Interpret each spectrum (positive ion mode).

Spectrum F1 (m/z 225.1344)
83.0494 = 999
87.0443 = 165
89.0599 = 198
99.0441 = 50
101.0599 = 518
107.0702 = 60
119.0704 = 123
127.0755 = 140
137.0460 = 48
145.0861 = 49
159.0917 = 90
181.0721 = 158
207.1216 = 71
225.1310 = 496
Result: C9H21O6+; most likely C9H20O6 as [M+H]+. No structure assigned. Class: Organooxygen compounds. (p = 0.95). Elutes at 26 s.
Annotated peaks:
83.0494 = C5H7O+
87.0443 = C4H7O2+
89.0599 = C4H9O2+
99.0441 = C5H7O2+
101.0599 = C5H9O2+
107.0702 = C4H11O3+
119.0704 = C5H11O3+
127.0755 = C7H11O2+
145.0861 = C7H13O3+
225.1310 = C9H21O6+ (precursor)

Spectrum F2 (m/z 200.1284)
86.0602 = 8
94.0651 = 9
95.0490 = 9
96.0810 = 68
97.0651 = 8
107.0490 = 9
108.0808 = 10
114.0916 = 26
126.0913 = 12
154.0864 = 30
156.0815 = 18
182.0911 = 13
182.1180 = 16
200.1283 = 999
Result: The ion is C10H18NO3+. (p = 0.97). Elutes at 65 s.
Annotated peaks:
86.0602 = C4H8NO+
94.0651 = C6H8N+
95.0490 = C6H7O+
96.0810 = C6H10N+
97.0651 = C6H9O+
107.0490 = C7H7O+
108.0808 = C7H10N+
114.0916 = C6H12NO+
126.0913 = C7H12NO+
154.0864 = C8H12NO2+
182.1180 = C10H16NO2+
200.1283 = C10H18NO3+ (precursor)

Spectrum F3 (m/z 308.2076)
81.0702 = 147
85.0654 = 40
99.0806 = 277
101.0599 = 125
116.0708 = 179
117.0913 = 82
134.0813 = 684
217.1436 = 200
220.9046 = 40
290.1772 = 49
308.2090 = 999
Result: Best ion formula, uncertain: C14H30NO6+. (p = 0.64). Elutes at 96 s.
Annotated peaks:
81.0702 = C6H9+
85.0654 = C5H9O+
99.0806 = C6H11O+
101.0599 = C5H9O2+
116.0708 = C5H10NO2+
117.0913 = C6H13O2+
134.0813 = C5H12NO3+
217.1436 = C11H21O4+
308.2090 = C14H30NO6+ (precursor)

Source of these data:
Study organism: Homo sapiens
MS platform: Q Exactive
Preparation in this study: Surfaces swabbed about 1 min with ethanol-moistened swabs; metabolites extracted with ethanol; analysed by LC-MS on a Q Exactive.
Setting: house
Material: surface swab
Extract: ethanol
Data set: Homechem LCMS data
MassIVE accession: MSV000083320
